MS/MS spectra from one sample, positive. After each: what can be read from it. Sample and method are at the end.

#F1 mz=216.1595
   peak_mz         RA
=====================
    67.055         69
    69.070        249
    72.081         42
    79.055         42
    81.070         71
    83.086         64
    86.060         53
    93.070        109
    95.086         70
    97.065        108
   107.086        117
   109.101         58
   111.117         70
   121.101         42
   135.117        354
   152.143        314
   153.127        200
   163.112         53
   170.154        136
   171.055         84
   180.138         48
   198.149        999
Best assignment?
C11H22NO3+; most likely C11H21NO3 as [M+H]+. No structure assigned. Estimated probability 0.97. Retention 309 s.
Annotated peaks: 67.055 C5H7+; 69.070 C5H9+; 72.081 C4H10N+; 79.055 C6H7+; 81.070 C6H9+; 83.086 C6H11+; 86.060 C4H8NO+; 93.070 C7H9+; 95.086 C7H11+; 97.065 C6H9O+; 107.086 C8H11+; 109.101 C8H13+; 111.117 C8H15+; 121.101 C9H13+ (C2H9NO3 lost); 135.117 C10H15+ (CH7NO3 lost); 152.143 C10H18N+ (CH2O2 + H2O lost); 153.127 C10H17O+ (CH5NO2 lost); 163.112 C11H15O+ (2 H2O + NH3 lost); 170.154 C10H20NO+ (CH2O2 lost); 180.138 C11H18NO+ (2 H2O lost); 198.149 C11H20NO2+ (H2O lost)
Chance of each structure for C11H21NO3 [M+H]+: 11-amino-11-oxoundecanoic acid, NC(=O)CCCCCCCCCC(=O)O (in silico): 19%; 11-amino-2-oxoundecanoic acid, NCCCCCCCCCC(=O)C(=O)O: 3%; none of these: 78%

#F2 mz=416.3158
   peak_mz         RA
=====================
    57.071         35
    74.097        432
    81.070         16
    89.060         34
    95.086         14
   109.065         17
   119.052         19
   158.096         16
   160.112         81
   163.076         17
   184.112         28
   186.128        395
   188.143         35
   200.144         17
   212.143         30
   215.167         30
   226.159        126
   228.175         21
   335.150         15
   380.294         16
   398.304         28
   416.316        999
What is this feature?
Ion formula C26H42NO3+; adduct and structure open. Estimated probability 0.97. Retention 298 s.
Annotated peaks: 57.071 C4H9+; 74.097 C4H12N+; 160.112 C11H14N+; 184.112 C13H14N+; 186.128 C13H16N+; 188.143 C13H18N+; 212.143 C15H18N+; 226.159 C16H20N+; 228.175 C16H22N+; 416.316 C26H42NO3+ precursor

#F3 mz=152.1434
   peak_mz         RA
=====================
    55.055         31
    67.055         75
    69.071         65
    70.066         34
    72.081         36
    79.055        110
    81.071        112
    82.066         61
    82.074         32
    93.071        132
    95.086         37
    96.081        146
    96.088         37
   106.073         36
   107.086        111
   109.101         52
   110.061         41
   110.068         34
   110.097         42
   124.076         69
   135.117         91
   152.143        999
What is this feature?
Ion formula C10H18N+; adduct and structure open. Estimated probability 1.00. Retention 310 s.
Annotated peaks: 55.055 C4H7+ (C6H11N lost); 67.055 C5H7+ (C5H11N lost); 69.071 C5H9+ (C5H9N lost); 70.066 C4H8N+ (C6H10 lost); 72.081 C4H10N+ (C6H8 lost); 79.055 C6H7+ (C4H11N lost); 81.071 C6H9+ (C4H9N lost); 82.066 C5H8N+ (C5H10 lost); 93.071 C7H9+ (C3H9N lost); 95.086 C7H11+ (C3H7N lost); 96.081 C6H10N+ (C4H8 lost); 107.086 C8H11+ (C2H7N lost); 109.101 C8H13+ (C2H5N lost); 110.097 C7H12N+ (C3H6 lost); 135.117 C10H15+ (NH3 lost); 152.143 C10H18N+ precursor

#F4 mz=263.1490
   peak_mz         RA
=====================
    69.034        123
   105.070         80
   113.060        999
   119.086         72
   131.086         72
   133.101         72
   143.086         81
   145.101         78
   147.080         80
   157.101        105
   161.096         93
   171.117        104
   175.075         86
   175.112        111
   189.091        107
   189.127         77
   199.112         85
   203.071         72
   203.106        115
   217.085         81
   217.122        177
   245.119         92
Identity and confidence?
C12H23O6+; most likely C12H22O6 as [M+H]+. No structure assigned. Estimated probability 0.99. Retention 253 s.
Annotated peaks: 69.034 C4H5O+; 105.070 C8H9+; 113.060 C6H9O2+; 119.086 C9H11+; 131.086 C10H11+; 133.101 C10H13+; 143.086 C11H11+; 145.101 C11H13+; 147.080 C10H11O+; 161.096 C11H13O+; 175.075 C11H11O2+ (CH12O4 lost)
Chance of each structure for C12H22O6 [M+H]+: C=C(C)C(=O)OCCOCCOCCOCCO: 5%; CC=CC(=O)OCCOCCOCCOCCO: 4%; O=C(OCCOCCOCCOCCO)C1CC1 (in silico): 3%; none of these: 88%

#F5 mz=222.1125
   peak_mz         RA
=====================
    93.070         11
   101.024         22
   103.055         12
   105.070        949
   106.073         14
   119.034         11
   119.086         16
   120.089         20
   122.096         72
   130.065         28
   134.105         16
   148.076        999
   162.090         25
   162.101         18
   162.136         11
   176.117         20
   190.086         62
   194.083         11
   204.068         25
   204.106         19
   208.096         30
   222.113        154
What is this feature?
C12H16NO3+; most likely C12H15NO3 as [M+H]+. No structure assigned. Class: Fatty Acyls. Estimated probability 1.00. Retention 307 s.
Annotated peaks: 105.070 C8H9+; 122.096 C8H12N+; 148.076 C9H10NO+ (C3H6O2 lost); 190.086 C11H12NO2+ (CH4O lost); 222.113 C12H16NO3+ precursor
Chance of each structure for C12H15NO3 [M+H]+: methyl 3-oxo-3-(2-phenylethylamino)propanoate, COC(=O)CC(=O)NCCc1ccccc1: 18%; O=C(O)CCC(=O)NCCc1ccccc1: 4%; none of these: 78%

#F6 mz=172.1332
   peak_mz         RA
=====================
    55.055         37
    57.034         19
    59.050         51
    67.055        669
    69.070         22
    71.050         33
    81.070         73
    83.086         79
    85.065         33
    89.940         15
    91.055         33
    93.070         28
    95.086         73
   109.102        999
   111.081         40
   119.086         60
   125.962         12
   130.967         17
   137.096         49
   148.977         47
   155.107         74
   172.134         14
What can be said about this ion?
Ion formula C9H18NO2+; adduct and structure open. Estimated probability 1.00. Retention 301 s.
Annotated peaks: 59.050 C3H7O+; 67.055 C5H7+; 81.070 C6H9+ (C3H9NO2 lost); 83.086 C6H11+ (C3H7NO2 lost); 95.086 C7H11+ (C2H7NO2 lost); 109.102 C8H13+ (CH5NO2 lost); 111.081 C7H11O+ (C2H7NO lost); 119.086 C9H11+ (2 H2O + NH3 lost); 137.096 C9H13O+ (H2O + NH3 lost); 155.107 C9H15O2+ (NH3 lost); 172.134 C9H18NO2+ precursor

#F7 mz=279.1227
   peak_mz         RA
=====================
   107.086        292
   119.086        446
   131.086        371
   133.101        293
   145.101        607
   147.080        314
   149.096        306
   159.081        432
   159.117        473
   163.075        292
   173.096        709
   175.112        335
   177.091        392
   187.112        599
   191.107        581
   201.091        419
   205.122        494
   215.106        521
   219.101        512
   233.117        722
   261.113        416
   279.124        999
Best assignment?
Level 3: related to the [M+H]+ ion of a known compound, CC(C(=O)O)=C1CCC2(C)CCC(=O)C(C)C2C1=O, with +O -H2 (+13.9793 Da). (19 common, 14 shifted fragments) Formula C15H18O5, [M+H]+. The link is tentative. Retention 275 s.
Annotated peaks: 107.086 C8H11+; 119.086 C9H11+; 131.086 C10H11+; 133.101 C10H13+; 145.101 C11H13+; 147.080 C10H11O+; 149.096 C10H13O+; 159.081 C11H11O+; 159.117 C12H15+; 163.075 C10H11O2+; 173.096 C12H13O+; 175.112 C12H15O+; 177.091 C11H13O2+; 187.112 C13H15O+ (C2H4O4 lost); 191.107 C12H15O2+ (C3H4O3 lost); 205.122 C13H17O2+ (C2H2O3 lost); 215.106 C14H15O2+ (CH2O2 + H2O lost); 233.117 C14H17O3+ (CH2O2 lost); 261.113 C15H17O4+ (H2O lost); 279.124 C15H19O5+ precursor

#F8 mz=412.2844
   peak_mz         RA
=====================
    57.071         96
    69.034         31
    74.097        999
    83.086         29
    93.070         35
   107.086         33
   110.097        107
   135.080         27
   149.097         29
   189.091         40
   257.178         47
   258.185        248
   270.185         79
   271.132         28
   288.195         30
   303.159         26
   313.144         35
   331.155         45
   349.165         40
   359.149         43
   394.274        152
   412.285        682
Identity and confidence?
Ion formula C26H38NO3+; adduct and structure open. Estimated probability 0.99. Retention 319 s.
Annotated peaks: 57.071 C4H9+; 74.097 C4H12N+; 110.097 C7H12N+; 270.185 C18H24NO+; 412.285 C26H38NO3+ precursor

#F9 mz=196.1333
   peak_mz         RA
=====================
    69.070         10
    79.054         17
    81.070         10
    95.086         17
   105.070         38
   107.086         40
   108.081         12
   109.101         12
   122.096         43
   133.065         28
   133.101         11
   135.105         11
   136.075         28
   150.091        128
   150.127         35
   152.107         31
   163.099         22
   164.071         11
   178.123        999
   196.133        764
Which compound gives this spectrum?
Ion formula C11H18NO2+; adduct and structure open. Estimated probability 1.00. Retention 315 s.
Annotated peaks: 122.096 C8H12N+ (C3H6O2 lost); 150.091 C9H12NO+ (C2H6O lost); 178.123 C11H16NO+ (H2O lost); 196.133 C11H18NO2+ precursor

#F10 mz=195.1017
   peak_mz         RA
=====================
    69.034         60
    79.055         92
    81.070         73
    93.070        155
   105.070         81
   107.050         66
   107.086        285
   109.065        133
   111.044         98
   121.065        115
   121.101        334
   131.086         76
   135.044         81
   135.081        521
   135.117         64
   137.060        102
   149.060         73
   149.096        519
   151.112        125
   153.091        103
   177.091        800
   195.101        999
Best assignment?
Level 3: related to the [M+H]+ ion of Terrecyclic Acid, C=C1C(=O)CC2C3CCC(C(=O)O)C12CC3(C)C, with -C4H6 (-54.0470 Da). 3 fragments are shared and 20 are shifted. Ion C11H15O3+, neutral C11H14O3. Treat the relationship as a lead only. Retention 258 s.
Annotated peaks: 69.034 C4H5O+; 79.055 C6H7+; 81.070 C6H9+; 93.070 C7H9+; 105.070 C8H9+ (C3H6O3 lost); 107.050 C7H7O+ (C4H8O2 lost); 107.086 C8H11+ (C3H4O3 lost); 109.065 C7H9O+ (C4H6O2 lost); 111.044 C6H7O2+ (C5H8O lost); 121.065 C8H9O+ (C3H6O2 lost); 121.101 C9H13+ (C2H2O3 lost); 131.086 C10H11+ (CH2O2 + H2O lost); 135.081 C9H11O+ (C2H4O2 lost); 149.096 C10H13O+ (CH2O2 lost); 153.091 C9H13O2+ (C2H2O lost); 177.091 C11H13O2+ (H2O lost); 195.101 C11H15O3+ precursor

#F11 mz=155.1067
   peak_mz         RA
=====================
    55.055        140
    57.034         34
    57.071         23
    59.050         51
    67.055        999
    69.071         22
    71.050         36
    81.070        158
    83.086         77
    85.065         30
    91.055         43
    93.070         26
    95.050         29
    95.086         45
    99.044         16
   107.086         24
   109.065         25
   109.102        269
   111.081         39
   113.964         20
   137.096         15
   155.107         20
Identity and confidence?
C9H15O2+; most likely C9H14O2 as [M+H]+. No structure assigned. Estimated probability 0.91. Retention 300 s.
Annotated peaks: 55.055 C4H7+; 59.050 C3H7O+ (C6H8O lost); 67.055 C5H7+ (C4H8O2 lost); 81.070 C6H9+ (C3H6O2 lost); 83.086 C6H11+ (C3H4O2 lost); 91.055 C7H7+ (C2H8O2 lost); 95.086 C7H11+ (C2H4O2 lost); 109.102 C8H13+ (CH2O2 lost); 155.107 C9H15O2+ precursor

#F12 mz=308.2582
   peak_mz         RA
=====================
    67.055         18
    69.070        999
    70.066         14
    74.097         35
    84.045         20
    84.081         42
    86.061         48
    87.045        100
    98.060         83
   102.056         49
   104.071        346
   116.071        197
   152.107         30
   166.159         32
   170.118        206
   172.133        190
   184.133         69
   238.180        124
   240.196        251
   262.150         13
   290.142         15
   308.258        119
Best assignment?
Ion formula C19H34NO2+; adduct and structure open. Estimated probability 1.00. Retention 318 s.
Annotated peaks: 69.070 C5H9+; 84.081 C5H10N+; 86.061 C4H8NO+; 87.045 C4H7O2+; 98.060 C5H8NO+; 102.056 C4H8NO2+; 104.071 C4H10NO2+; 116.071 C5H10NO2+; 170.118 C9H16NO2+; 172.133 C9H18NO2+; 184.133 C10H18NO2+; 238.180 C14H24NO2+ (C5H10 lost); 240.196 C14H26NO2+ (C5H8 lost); 308.258 C19H34NO2+ precursor

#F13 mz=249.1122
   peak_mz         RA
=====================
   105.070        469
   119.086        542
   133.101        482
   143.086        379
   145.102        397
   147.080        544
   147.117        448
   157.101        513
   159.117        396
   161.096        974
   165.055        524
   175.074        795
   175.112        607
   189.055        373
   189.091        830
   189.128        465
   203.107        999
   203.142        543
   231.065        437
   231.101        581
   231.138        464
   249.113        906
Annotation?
Ion formula C14H17O4+; adduct and structure open. Estimated probability 0.99. Retention 313 s.
Annotated peaks: 105.070 C8H9+; 119.086 C9H11+; 133.101 C10H13+; 143.086 C11H11+; 145.102 C11H13+; 147.080 C10H11O+; 147.117 C11H15+; 157.101 C12H13+ (C2H4O4 lost); 159.117 C12H15+ (C2H2O4 lost); 161.096 C11H13O+ (C3H4O3 lost); 165.055 C9H9O3+ (C5H8O lost); 175.112 C12H15O+ (C2H2O3 lost); 189.055 C11H9O3+ (C3H8O lost); 189.091 C12H13O2+ (C2H4O2 lost); 203.107 C13H15O2+ (CH2O2 lost); 249.113 C14H17O4+ precursor

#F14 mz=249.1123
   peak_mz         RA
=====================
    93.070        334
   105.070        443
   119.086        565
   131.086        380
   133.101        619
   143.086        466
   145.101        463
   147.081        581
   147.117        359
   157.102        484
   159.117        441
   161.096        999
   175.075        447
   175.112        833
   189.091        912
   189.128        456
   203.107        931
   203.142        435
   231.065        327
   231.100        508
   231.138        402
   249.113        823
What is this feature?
Ion formula C14H17O4+; adduct and structure open. Estimated probability 0.99. Retention 285 s.
Annotated peaks: 93.070 C7H9+; 105.070 C8H9+; 119.086 C9H11+; 131.086 C10H11+; 133.101 C10H13+; 143.086 C11H11+; 145.101 C11H13+; 147.081 C10H11O+; 147.117 C11H15+; 157.102 C12H13+ (C2H4O4 lost); 159.117 C12H15+ (C2H2O4 lost); 161.096 C11H13O+ (C3H4O3 lost); 175.075 C11H11O2+ (C3H6O2 lost); 175.112 C12H15O+ (C2H2O3 lost); 189.091 C12H13O2+ (C2H4O2 lost); 203.107 C13H15O2+ (CH2O2 lost); 249.113 C14H17O4+ precursor

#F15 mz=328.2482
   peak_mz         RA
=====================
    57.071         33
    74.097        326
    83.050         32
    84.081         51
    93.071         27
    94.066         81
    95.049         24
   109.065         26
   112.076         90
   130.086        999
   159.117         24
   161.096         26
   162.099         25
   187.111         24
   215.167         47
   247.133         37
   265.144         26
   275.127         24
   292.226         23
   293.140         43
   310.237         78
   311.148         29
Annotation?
Ion formula C18H34NO4+; adduct and structure open. Estimated probability 0.97. Retention 316 s.
Annotated peaks: 74.097 C4H12N+; 84.081 C5H10N+; 94.066 C6H8N+; 112.076 C6H10NO+; 130.086 C6H12NO2+

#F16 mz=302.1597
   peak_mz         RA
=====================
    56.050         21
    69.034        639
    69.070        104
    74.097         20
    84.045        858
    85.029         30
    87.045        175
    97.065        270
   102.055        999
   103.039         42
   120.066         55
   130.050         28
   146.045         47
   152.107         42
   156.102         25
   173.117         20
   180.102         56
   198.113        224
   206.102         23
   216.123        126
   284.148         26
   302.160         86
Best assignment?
C14H24NO6+; most likely C14H23NO6 as [M+H]+. No structure assigned. Estimated probability 0.90. Retention 296 s.
Annotated peaks: 69.034 C4H5O+; 69.070 C5H9+; 84.045 C4H6NO+; 87.045 C4H7O2+; 97.065 C6H9O+; 102.055 C4H8NO2+; 103.039 C4H7O3+; 120.066 C4H10NO3+; 146.045 C5H8NO4+; 152.107 C9H14NO+; 180.102 C10H14NO2+; 198.113 C10H16NO3+; 216.123 C10H18NO4+ (C4H6O2 lost); 302.160 C14H24NO6+ precursor

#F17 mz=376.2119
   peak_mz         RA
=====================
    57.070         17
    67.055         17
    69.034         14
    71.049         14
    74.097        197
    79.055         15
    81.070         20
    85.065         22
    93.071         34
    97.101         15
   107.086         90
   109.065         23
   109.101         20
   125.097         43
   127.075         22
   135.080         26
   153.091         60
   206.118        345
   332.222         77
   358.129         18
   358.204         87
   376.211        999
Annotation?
Ion formula C21H30NO5+; adduct and structure open. Estimated probability 0.97. Retention 248 s.
Annotated peaks: 57.070 C4H9+; 67.055 C5H7+; 71.049 C4H7O+; 74.097 C4H12N+; 79.055 C6H7+; 81.070 C6H9+; 85.065 C5H9O+; 93.071 C7H9+; 97.101 C7H13+; 107.086 C8H11+; 109.065 C7H9O+; 109.101 C8H13+; 125.097 C8H13O+; 127.075 C7H11O2+; 135.080 C9H11O+; 153.091 C9H13O2+; 206.118 C12H16NO2+; 332.222 C20H30NO3+ (CO2 lost); 376.211 C21H30NO5+ precursor

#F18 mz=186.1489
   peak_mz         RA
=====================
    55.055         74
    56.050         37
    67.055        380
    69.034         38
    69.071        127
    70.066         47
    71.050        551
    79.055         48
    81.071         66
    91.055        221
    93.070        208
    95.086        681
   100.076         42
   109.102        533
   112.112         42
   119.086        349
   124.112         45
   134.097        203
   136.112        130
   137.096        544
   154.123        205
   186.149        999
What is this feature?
Level 3: related to the [M+H]+ ion of gabapentin, NCC1(CC(=O)O)CCCCC1, with +CH2 (+14.0157 Da). 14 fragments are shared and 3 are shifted. That gives C10H19NO2 ([M+H]+). The link is tentative. Retention 301 s.
Annotated peaks: 55.055 C4H7+; 67.055 C5H7+; 69.034 C4H5O+; 69.071 C5H9+; 71.050 C4H7O+; 79.055 C6H7+; 81.071 C6H9+; 91.055 C7H7+ (C3H13NO2 lost); 93.070 C7H9+ (C3H11NO2 lost); 95.086 C7H11+ (C3H9NO2 lost); 109.102 C8H13+ (C2H7NO2 lost); 112.112 C7H14N+ (C3H6O2 lost); 119.086 C9H11+ (CH9NO2 lost); 124.112 C8H14N+ (C2H6O2 lost); 136.112 C9H14N+ (CH6O2 lost); 137.096 C9H13O+ (CH7NO lost); 154.123 C9H16NO+ (CH4O lost); 186.149 C10H20NO2+ precursor

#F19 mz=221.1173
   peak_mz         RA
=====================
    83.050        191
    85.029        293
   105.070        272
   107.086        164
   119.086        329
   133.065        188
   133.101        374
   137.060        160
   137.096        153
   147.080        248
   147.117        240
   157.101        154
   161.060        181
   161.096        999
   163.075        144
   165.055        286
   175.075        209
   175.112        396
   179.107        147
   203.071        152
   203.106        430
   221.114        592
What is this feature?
Not annotated. Retention 270 s.

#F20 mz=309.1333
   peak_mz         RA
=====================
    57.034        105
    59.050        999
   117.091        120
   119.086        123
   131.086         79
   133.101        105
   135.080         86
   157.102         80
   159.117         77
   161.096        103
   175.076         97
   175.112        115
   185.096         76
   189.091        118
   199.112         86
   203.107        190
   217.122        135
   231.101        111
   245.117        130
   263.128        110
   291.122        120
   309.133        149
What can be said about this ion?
C16H21O6+; most likely C16H20O6 as [M+H]+. No structure assigned. Estimated probability 0.95. Retention 272 s.
Annotated peaks: 57.034 C3H5O+; 59.050 C3H7O+; 117.091 C6H13O2+; 119.086 C9H11+; 131.086 C10H11+; 133.101 C10H13+; 135.080 C9H11O+; 157.102 C12H13+; 159.117 C12H15+; 161.096 C11H13O+; 175.076 C11H11O2+; 175.112 C12H15O+; 185.096 C13H13O+; 189.091 C12H13O2+; 199.112 C14H15O+; 203.107 C13H15O2+; 217.122 C14H17O2+ (C2H4O4 lost); 245.117 C15H17O3+ (CH2O2 + H2O lost); 263.128 C15H19O4+ (CH2O2 lost); 309.133 C16H21O6+ precursor

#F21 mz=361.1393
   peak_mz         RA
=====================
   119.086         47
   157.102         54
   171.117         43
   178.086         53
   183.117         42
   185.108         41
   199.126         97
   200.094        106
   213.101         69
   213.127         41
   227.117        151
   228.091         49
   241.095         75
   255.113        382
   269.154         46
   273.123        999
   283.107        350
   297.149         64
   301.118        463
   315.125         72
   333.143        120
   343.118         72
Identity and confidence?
C18H21N2O6+; most likely C18H20N2O6 as [M+H]+. No structure assigned. Estimated probability 0.92. Retention 292 s.
Annotated peaks: 119.086 C9H11+; 157.102 C12H13+; 171.117 C13H15+; 178.086 C10H12NO2+; 183.117 C14H15+; 185.108 C12H13N2+; 200.094 C12H12N2O+•; 213.127 C15H17O+; 227.117 C11H17NO4+•; 255.113 C15H15N2O2+; 273.123 C15H17N2O3+ (C3H4O3 lost)
Chance of each structure for C18H20N2O6 [M+H]+: CC1=C(CCC(=O)O)C(=Cc2[nH]c(C=O)c(C)c2CCC(=O)O)NC1=O (in silico): 9%; Cc1c(-c2[nH]c(C=O)c(CCC(=O)O)c2C)[nH]c(C=O)c1CCC(=O)O (in silico): 3%; Cc1c(C=O)[nH]c(-c2[nH]c(C=O)c(C)c2CCC(=O)O)c1CCC(=O)O (in silico): 3%; none of these: 85%

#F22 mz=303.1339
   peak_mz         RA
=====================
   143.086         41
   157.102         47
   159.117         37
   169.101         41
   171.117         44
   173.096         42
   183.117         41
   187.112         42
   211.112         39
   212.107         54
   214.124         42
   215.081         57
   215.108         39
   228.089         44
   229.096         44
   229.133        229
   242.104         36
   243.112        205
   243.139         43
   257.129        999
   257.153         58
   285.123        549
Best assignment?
C16H19N2O4+; most likely C16H18N2O4 as [M+H]+. No structure assigned. Estimated probability 0.93. Retention 314 s.
Annotated peaks: 143.086 C11H11+; 157.102 C12H13+; 169.101 C13H13+; 171.117 C13H15+; 173.096 C12H13O+; 183.117 C14H15+; 187.112 C13H15O+; 212.107 C14H14NO+ (C2H5NO3 lost); 214.124 C14H16NO+ (C2H3NO3 lost); 215.081 C12H11N2O2+ (C4H8O2 lost); 229.133 C14H17N2O+ (C2H2O3 lost); 257.129 C15H17N2O2+ (CH2O2 lost)
Chance of each structure for C16H18N2O4 [M+H]+: C=CC1=C(C)C(=CC2=C(C)C(CCC(=O)O)C(=O)N2)NC1=O: 10%; C=CC1=C(C)C(=O)NC1=CC1=C(C)C(CCC(=O)O)C(=O)N1: 5%; none of these: 85%

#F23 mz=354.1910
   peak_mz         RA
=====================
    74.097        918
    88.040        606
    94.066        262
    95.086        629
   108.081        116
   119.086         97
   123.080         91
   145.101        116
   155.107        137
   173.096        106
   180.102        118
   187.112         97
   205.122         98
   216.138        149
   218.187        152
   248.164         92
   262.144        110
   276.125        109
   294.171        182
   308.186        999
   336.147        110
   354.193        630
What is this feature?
C18H28NO6+; most likely C18H27NO6 as [M+H]+. No structure assigned. Class: Carboxylic acids and derivatives. Estimated probability 0.87. Retention 268 s.
Annotated peaks: 74.097 C4H12N+; 88.040 C3H6NO2+; 94.066 C6H8N+; 95.086 C7H11+; 108.081 C7H10N+; 119.086 C9H11+; 123.080 C8H11O+; 145.101 C11H13+; 155.107 C9H15O2+; 173.096 C12H13O+; 180.102 C10H14NO2+; 187.112 C13H15O+; 205.122 C13H17O2+; 216.138 C14H18NO+; 262.144 C15H20NO3+ (C3H8O3 lost); 294.171 C16H24NO4+ (C2H4O2 lost); 308.186 C17H26NO4+ (CH2O2 lost); 354.193 C18H28NO6+ precursor

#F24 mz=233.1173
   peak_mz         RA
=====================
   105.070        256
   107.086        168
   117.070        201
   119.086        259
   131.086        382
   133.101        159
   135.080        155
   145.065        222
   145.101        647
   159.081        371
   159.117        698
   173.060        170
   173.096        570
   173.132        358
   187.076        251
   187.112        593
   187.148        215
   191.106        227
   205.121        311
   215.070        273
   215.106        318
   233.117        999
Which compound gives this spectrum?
Ion formula C14H17O3+; adduct and structure open. Estimated probability 1.00. Retention 295 s.
Annotated peaks: 105.070 C8H9+; 107.086 C8H11+; 117.070 C9H9+; 119.086 C9H11+; 131.086 C10H11+; 133.101 C10H13+; 135.080 C9H11O+ (C5H6O2 lost); 145.065 C10H9O+ (C4H8O2 lost); 145.101 C11H13+ (C3H4O3 lost); 159.081 C11H11O+ (C3H6O2 lost); 159.117 C12H15+ (C2H2O3 lost); 173.060 C11H9O2+ (C3H8O lost); 173.096 C12H13O+ (C2H4O2 lost); 187.076 C12H11O2+ (C2H6O lost); 187.112 C13H15O+ (CH2O2 lost); 233.117 C14H17O3+ precursor

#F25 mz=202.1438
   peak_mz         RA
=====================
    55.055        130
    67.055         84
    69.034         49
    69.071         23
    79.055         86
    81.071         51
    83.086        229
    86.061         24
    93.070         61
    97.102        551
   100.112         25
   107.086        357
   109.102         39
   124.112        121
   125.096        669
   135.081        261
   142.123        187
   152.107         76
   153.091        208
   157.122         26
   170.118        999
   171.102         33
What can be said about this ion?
Ion formula C10H20NO3+; adduct and structure open. Class: Fatty Acyls. Estimated probability 1.00. Retention 289 s.
Annotated peaks: 55.055 C4H7+; 67.055 C5H7+; 69.034 C4H5O+; 79.055 C6H7+; 81.071 C6H9+; 83.086 C6H11+; 93.070 C7H9+; 97.102 C7H13+; 107.086 C8H11+ (C2H9NO3 lost); 124.112 C8H14N+ (C2H6O3 lost); 125.096 C8H13O+ (C2H7NO2 lost); 135.081 C9H11O+ (CH9NO2 lost); 142.123 C8H16NO+ (C2H4O2 lost); 152.107 C9H14NO+ (CH6O2 lost); 153.091 C9H13O2+ (CH7NO lost); 170.118 C9H16NO2+ (CH4O lost)

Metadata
Source given for the study: environmental samples
Instrument: Q Exactive HF
Preparation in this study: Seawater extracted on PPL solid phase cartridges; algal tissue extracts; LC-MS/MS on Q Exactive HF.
Water position: Mid_water
Setting: kelp forest site 2
Extract: PPL solid phase extraction
Material: seawater dissolved organic matter
Data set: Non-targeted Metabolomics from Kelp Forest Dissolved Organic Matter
